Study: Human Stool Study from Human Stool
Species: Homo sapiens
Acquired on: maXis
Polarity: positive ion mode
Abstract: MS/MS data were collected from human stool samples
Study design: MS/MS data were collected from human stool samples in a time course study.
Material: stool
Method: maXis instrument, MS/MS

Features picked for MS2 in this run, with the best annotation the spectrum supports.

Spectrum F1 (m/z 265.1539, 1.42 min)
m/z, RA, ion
120.0815, 100, C8H10N+ (loss of C6H11NO3)
103.0545, 15, C8H7+ (loss of C6H14N2O3)
121.0821, 11, 
104.0580, 6, 
156.1583, 4, 
172.9590, 4, 
174.0535, 4, 
77.0342, 4, 
193.9947, 4, 
202.1151, 4, 
152.1234, 4, 
245.8904, 4, 
217.1030, 4, 
48.0341, 4, 
149.1034, 4, 
137.0841, 4, 
148.0688, 4, 
165.0752, 4, 
172.9015, 4, 
202.0586, 4, 
227.0767, 4, 
124.9958, 4, 
225.1786, 4, 
241.1476, 4, 
135.0807, 3, 
136.0748, 3, 
164.9067, 3, 
179.1143, 3, 
Assignment: C14H21N2O3+; most likely C14H20N2O3 as [M+H]+. No structure assigned. Likely class: Carboxylic acids and derivatives.

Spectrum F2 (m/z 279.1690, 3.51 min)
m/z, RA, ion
120.0817, 100, C8H10N+ (loss of C7H13NO3)
103.0554, 21, C8H7+ (loss of C7H16N2O3)
121.0856, 15, 
149.0235, 7, C8H5O3+ (loss of C7H18N2)
150.0548, 5, C8H8NO2+ (loss of C7H15NO)
201.0439, 5, 
130.0673, 4, 
152.0695, 4, C8H10NO2+ (loss of C7H13NO)
137.0578, 4, 
249.1008, 4, 
263.1203, 4, 
104.0535, 4, 
157.0616, 3, 
172.1235, 3, 
166.0885, 3, 
93.0767, 3, 
175.0751, 3, 
214.1262, 3, 
197.0465, 3, 
153.0393, 3, 
169.0756, 3, 
273.0720, 3, 
119.0491, 3, 
170.9754, 3, 
159.1056, 3, 
144.0834, 3, 
214.9822, 3, 
234.0152, 3, 
Assignment: C15H23N2O3+; most likely C15H22N2O3 as [M+H]+. No structure assigned. Likely class: Carboxylic acids and derivatives.

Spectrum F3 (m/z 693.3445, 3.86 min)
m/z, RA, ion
279.1343, 100, 
298.1388, 73, C13H20N3O5+
316.1504, 63, C13H22N3O6+
187.1089, 51, C8H15N2O3+
215.1008, 31, C7H13N5O3+•
299.1374, 24, 
280.1351, 23, 
397.2079, 21, 
272.1247, 17, C11H18N3O5+
369.2101, 16, 
216.1051, 14, 
249.1241, 9, C13H17N2O3+
407.2033, 9, 
173.1260, 9, 
317.1472, 8, 
260.1586, 8, 
188.1136, 8, 
464.2259, 7, 
136.0737, 7, 
298.1860, 7, 
270.1343, 7, 
379.1939, 7, 
129.1018, 7, C6H13N2O+
398.2080, 7, C22H28N3O4+
655.3386, 7, 
691.3005, 6, 
314.0932, 6, 
324.0503, 6, 
Assignment: C32H49N6O11+; most likely C32H48N6O11 as [M+H]+. No structure assigned. Likely class: Polypeptides.
Chance of each structure for C32H48N6O11 [M+H]+: CC(C)C(NC(=O)C(N)CC(=O)O)C(=O)NC(C(=O)NC(C(=O)N1CCCC1C(=O)NC(Cc1ccc(O)cc1)C(=O)O)C(C)C)C(C)O (in silico) 0.20; none of these 0.80

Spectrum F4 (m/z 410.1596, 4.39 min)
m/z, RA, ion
410.1601, 100, C23H24NO6+ precursor
392.1489, 35, C23H22NO5+ (loss of H2O)
285.0999, 18, C16H15NO4+•
272.0907, 15, C15H14NO4+ (loss of C8H10O2)
273.0963, 10, 
374.1398, 8, C23H20NO4+ (loss of 2 H2O)
393.1513, 8, 
254.0811, 7, C15H12NO3+ (loss of C8H12O3)
267.0874, 6, C13H15O6+ (loss of C10H9N)
150.0548, 5, C8H8NO2+
259.0825, 5, C14H13NO4+•
286.1031, 4, 
284.0901, 4, C16H14NO4+ (loss of C7H10O2)
242.0822, 3, C14H12NO3+ (loss of C9H12O3)
302.1039, 3, C16H16NO5+ (loss of C7H8O)
120.0811, 2, C8H10N+
375.1405, 2, 
226.0853, 2, C14H12NO2+ (loss of C9H12O4)
133.0661, 2, C9H9O+
268.0967, 2, C16H14NO3+ (loss of C7H10O3)
274.1065, 2, C15H16NO4+ (loss of C8H8O2)
143.0783, 2, 
215.1349, 2, 
192.0754, 2, 
260.0927, 2, C14H14NO4+ (loss of C9H10O2)
187.0787, 2, 
361.1319, 2, 
130.0700, 1, 
Assignment: C23H24NO6+; most likely C23H23NO6 as [M+H]+. No structure assigned.

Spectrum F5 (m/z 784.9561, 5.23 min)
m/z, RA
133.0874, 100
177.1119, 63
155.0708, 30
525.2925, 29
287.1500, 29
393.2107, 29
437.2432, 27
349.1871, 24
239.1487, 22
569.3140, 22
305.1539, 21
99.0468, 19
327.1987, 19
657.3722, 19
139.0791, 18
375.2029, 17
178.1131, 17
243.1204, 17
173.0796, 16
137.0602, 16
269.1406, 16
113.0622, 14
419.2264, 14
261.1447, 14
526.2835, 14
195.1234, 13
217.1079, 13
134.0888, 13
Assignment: Unknown.

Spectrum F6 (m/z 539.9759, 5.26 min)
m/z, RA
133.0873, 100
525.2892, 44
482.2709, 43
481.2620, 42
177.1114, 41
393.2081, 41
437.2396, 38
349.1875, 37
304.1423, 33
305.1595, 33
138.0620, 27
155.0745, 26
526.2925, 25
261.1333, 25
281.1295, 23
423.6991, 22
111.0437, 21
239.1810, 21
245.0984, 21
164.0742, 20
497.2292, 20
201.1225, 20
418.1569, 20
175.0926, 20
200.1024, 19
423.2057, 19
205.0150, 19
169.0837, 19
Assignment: Not annotated.

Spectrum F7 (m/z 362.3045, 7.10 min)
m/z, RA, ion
362.3046, 100, C23H40NO2+ precursor
270.2430, 88, C16H32NO2+ (loss of C7H8)
271.2464, 28, 
91.0553, 23, C7H7+
265.0530, 7, 
267.0875, 5, 
272.2567, 5, C16H34NO2+ (loss of C7H6)
285.1038, 4, 
249.0783, 4, 
110.0570, 4, 
254.2448, 4, 
198.2199, 3, 
226.1040, 3, 
119.0862, 3, 
247.0462, 3, 
133.0690, 3, 
186.1382, 3, 
219.1964, 3, 
237.0962, 3, 
201.0425, 3, 
227.1873, 3, 
161.1377, 3, 
191.0792, 3, 
134.0936, 3, 
225.0203, 3, 
156.1457, 3, 
91.0208, 3, 
141.0265, 3, 
Assignment: Composition C23H40NO2+; not identified further.

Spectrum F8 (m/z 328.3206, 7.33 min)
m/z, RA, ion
328.3207, 100, C20H42NO2+ precursor
188.1644, 19, C10H22NO2+ (loss of C10H20)
186.2223, 15, C12H28N+ (loss of C8H14O2)
170.1534, 8, C10H20NO+ (loss of C10H22O)
187.2233, 4, 
186.1458, 4, 
189.1729, 3, 
210.9299, 2, 
85.0298, 2, 
275.0958, 2, 
182.0901, 2, 
187.9271, 2, 
129.0754, 2, 
152.1161, 2, 
170.0125, 2, 
177.9907, 2, 
169.1066, 2, 
170.0669, 2, 
112.0807, 2, 
177.1564, 2, 
188.0470, 2, 
201.1131, 2, 
211.0656, 2, 
278.1473, 2, 
119.0893, 2, 
207.1336, 2, 
208.1103, 2, 
184.2075, 2, C12H26N+ (loss of C8H16O2)
Assignment: Composition C20H42NO2+; not identified further.

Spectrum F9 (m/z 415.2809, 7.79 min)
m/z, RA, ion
119.0864, 100, C9H11+
357.2763, 38, 
147.1168, 35, C11H15+
415.2812, 31, C24H40NaO4+ precursor
413.2638, 26, 
107.0859, 20, C8H11+
135.0807, 19, C9H11O+
175.1506, 18, 
135.1182, 15, C10H15+
187.1493, 15, C14H19+
145.1006, 14, C11H13+
397.2640, 13, 
121.1024, 12, C9H13+
120.0904, 12, 
358.2814, 12, 
109.1013, 12, C8H13+
213.1657, 12, 
159.1158, 11, C12H15+
261.1864, 11, C17H25O2+ (loss of C7H15NaO2)
161.1348, 11, 
219.1762, 11, C15H23O+ (loss of C9H17NaO3)
223.1679, 10, 
221.1532, 10, C14H21O2+ (loss of C10H19NaO2)
177.1315, 10, 
233.1466, 10, 
301.2208, 10, 
133.1019, 10, C10H13+
211.1477, 10, C16H19+
Assignment: C24H40NaO4+; most likely C24H40O4 as [M+Na]+. No structure assigned. Likely class: Steroids and steroid derivatives.
Chance of each structure for C24H40O4 [M+Na]+: Deoxycholic acid, CC(CCC(=O)O)C1CCC2C3CCC4CC(O)CCC4(C)C3CC(O)C12C 0.30; CC(CCC(=O)O)C1CCC2C3CCC4CC(O)CCC4(C)C3C(O)CC12C 0.13; CC(CCC(=O)O)C1CCC2C1C(C)CC1C2C(O)CC2CC(O)CCC21C 0.08; 1beta,3alpha-Dihydroxy-5beta-cholan-24-oic Acid, CC(CCC(=O)O)C1CCC2C3CCC4CC(O)CC(O)C4(C)C3CCC12C 0.06; none of these 0.43

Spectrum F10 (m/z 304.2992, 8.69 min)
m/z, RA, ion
212.2373, 100, C14H30N+ (loss of C7H8)
304.2979, 50, C21H38N+ precursor
254.2808, 19, 
91.0574, 18, 
213.2444, 16, 
201.1626, 14, 
169.0988, 14, 
124.1196, 13, 
180.1019, 13, 
302.3091, 12, 
254.1848, 11, 
214.1290, 10, 
149.0609, 9, 
185.0471, 9, 
157.1085, 9, 
276.1286, 9, 
119.0865, 9, C9H11+ (loss of C12H27N)
215.1191, 9, 
137.9699, 8, 
187.1105, 8, 
182.0122, 8, 
184.0884, 8, 
245.8903, 8, 
95.0856, 8, C7H11+
135.1177, 8, C10H15+ (loss of C11H23N)
175.1542, 8, 
184.1262, 8, 
267.2109, 8, 
Assignment: Composition C21H38N+; not identified further. Likely class: Benzene and substituted derivatives.

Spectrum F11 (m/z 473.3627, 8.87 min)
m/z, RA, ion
191.1803, 100, C14H23+
219.1745, 85, C15H23O+
149.1324, 44, C11H17+
95.0851, 44, C7H11+
187.1467, 39, 
175.1480, 39, C13H19+
107.0861, 37, C8H11+
161.1352, 36, 
173.1308, 35, 
409.3488, 35, C29H45O+ (loss of CH2O2 + H2O)
455.3545, 34, C30H47O3+ (loss of H2O)
233.1561, 32, 
205.1618, 31, 
190.1637, 30, 
391.3297, 27, 
437.3424, 27, C30H45O2+ (loss of 2 H2O)
215.1783, 26, C16H23+
145.1025, 26, C11H13+
192.1842, 24, 
189.1654, 24, C14H21+
119.0879, 24, 
135.1168, 24, C10H15+
245.1807, 24, 
204.1763, 21, 
131.0866, 21, C10H11+
133.1022, 21, C10H13+
199.1464, 21, 
163.1486, 20, C12H19+
Assignment: Composition C30H49O4+; not identified further. Likely class: Prenol lipids.

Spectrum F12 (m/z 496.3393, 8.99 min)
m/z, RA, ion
184.0739, 100, C5H15NO4P+
125.0003, 11, C2H6O4P+
165.0924, 11, C10H13O2+
219.0997, 9, 
201.0907, 6, C13H13O2+
161.1002, 5, 
185.0774, 5, 
223.1758, 5, 
140.0511, 4, 
354.2243, 4, 
241.0213, 4, 
174.1105, 4, 
191.1044, 4, 
369.2399, 4, 
480.2796, 4, 
167.1684, 4, 
102.0568, 3, 
271.0754, 3, 
159.0756, 3, 
438.2294, 3, 
238.1445, 3, 
243.1665, 3, 
245.1462, 3, 
267.9460, 3, 
339.2129, 3, 
483.2333, 3, 
121.1043, 3, 
155.0723, 3, 
Assignment: Composition C24H51NO7P+; not identified further.

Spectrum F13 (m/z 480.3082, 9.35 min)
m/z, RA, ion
165.0918, 100, C10H13O2+
339.2880, 66, C21H39O3+ (loss of C2H8NO4P)
104.1073, 24, C5H14NO+
166.0951, 24, 
184.0733, 20, C5H15NO4P+
340.2899, 17, 
308.2931, 13, C20H38NO+ (loss of C3H9O6P)
155.0112, 11, C3H8O5P+
163.1493, 11, C12H19+
405.1802, 10, 
125.0005, 9, C2H6O4P+
205.1275, 9, 
137.0970, 8, C9H13O+
293.0750, 8, 
166.1258, 8, 
139.1095, 7, 
305.1166, 7, 
149.1380, 7, 
239.0619, 7, 
267.1708, 7, C12H28O4P+
426.2452, 7, 
167.0652, 7, 
294.3116, 7, 
313.9995, 7, 
191.1064, 7, C12H15O2+
411.3316, 7, 
438.2086, 7, 
195.0039, 7, C5H8O6P+
Assignment: Ion formula probably C23H47NO7P+. Likely class: Glycerophospholipids.

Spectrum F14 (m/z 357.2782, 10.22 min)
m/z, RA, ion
121.1020, 100, C9H13+
135.1166, 97, C10H15+
149.1317, 83, C11H17+
109.1018, 65, C8H13+
147.1163, 58, C11H15+
163.1105, 50, 
119.0857, 47, C9H11+
161.1313, 47, C12H17+ (loss of C12H20O2)
107.0854, 45, C8H11+
133.1006, 42, C10H13+
137.1335, 39, C10H17+
195.1385, 36, C12H19O2+ (loss of C12H18)
175.1472, 36, C13H19+ (loss of C11H18O2)
95.0863, 31, C7H11+
187.1494, 29, C14H19+ (loss of C10H18O2)
181.1183, 28, 
105.0707, 27, C8H9+
177.1666, 27, 
357.2834, 26, C24H37O2+ precursor
123.1168, 25, C9H15+
151.1111, 25, C10H15O+
153.0925, 25, 
173.1317, 24, C13H17+ (loss of C11H20O2)
93.0697, 24, C7H9+
91.0562, 24, 
201.1626, 23, C15H21+ (loss of C9H16O2)
227.1755, 22, 
323.2705, 21, 
Assignment: Composition C24H37O2+; not identified further. Likely class: Steroids and steroid derivatives.

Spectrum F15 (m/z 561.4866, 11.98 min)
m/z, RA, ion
561.4856, 100, C36H65O4+ precursor
543.4776, 16, C36H63O3+ (loss of H2O)
293.2480, 10, C19H33O2+
123.1177, 10, C9H15+
307.2630, 10, C20H35O2+
151.1497, 9, 
377.3387, 8, 
279.2323, 8, C18H31O2+
173.1328, 8, C13H17+
109.1021, 8, C8H13+
391.3549, 7, C26H47O2+ (loss of C10H18O2)
137.1328, 7, C10H17+
405.3727, 7, C27H49O2+ (loss of C9H16O2)
165.1617, 7, 
95.0871, 7, 
321.2761, 7, 
419.3917, 6, C28H51O2+ (loss of C8H14O2)
149.1336, 6, C11H17+
135.1183, 6, 
525.4729, 6, 
223.1682, 5, C14H23O2+
463.3754, 5, C29H51O4+ (loss of C7H14)
181.1224, 5, C11H17O2+
121.1027, 5, 
406.3749, 5, 
209.1536, 5, C13H21O2+
420.3885, 5, 
445.3709, 5, C29H49O3+ (loss of C7H16O)
Assignment: Ion formula probably C36H65O4+. Likely class: Fatty Acyls.

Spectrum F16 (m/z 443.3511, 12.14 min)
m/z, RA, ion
149.0962, 100, C10H13O+
165.0909, 27, C10H13O2+
150.1017, 22, 
205.1217, 10, C13H17O2+
163.1138, 9, 
188.0738, 8, 
95.0876, 8, 
427.3579, 8, 
146.0580, 7, 
219.1364, 7, 
166.0970, 7, 
137.0984, 6, 
187.1126, 6, C13H15O+
331.2607, 6, 
218.1209, 6, 
203.1059, 5, C13H15O2+
231.1384, 5, C15H19O2+
109.0981, 5, 
191.1082, 5, C12H15O2+
189.1244, 5, 
141.8730, 4, 
111.1212, 4, 
189.0871, 4, 
107.0894, 4, 
194.0114, 4, 
133.1017, 4, C10H13+
123.1274, 4, 
151.0711, 4, 
Assignment: Composition C29H47O3+; not identified further.

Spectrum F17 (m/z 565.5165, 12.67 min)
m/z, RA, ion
265.2530, 100, C18H33O+
247.2411, 57, C18H31+
163.1466, 36, 
135.1171, 32, C10H15+
149.1337, 23, C11H17+
266.2564, 21, 
139.1102, 21, 
95.0871, 21, 
121.1021, 20, C9H13+
248.2459, 17, 
109.1033, 15, 
97.1016, 15, C7H13+
283.2638, 15, C18H35O2+
191.1792, 14, C14H23+
111.0808, 13, C7H11O+
339.2502, 13, 
111.1183, 13, 
151.1489, 12, C11H19+
177.1625, 12, 
195.1751, 12, C13H23O+
125.0968, 11, C8H13O+
153.1280, 11, C10H17O+
123.1165, 11, C9H15+
563.4260, 10, 
529.5008, 10, C36H65O2+ (loss of 2 H2O)
265.2975, 10, 
181.1585, 10, C12H21O+
136.1235, 9, 
Assignment: Composition C36H69O4+; not identified further. Likely class: Fatty Acyls.
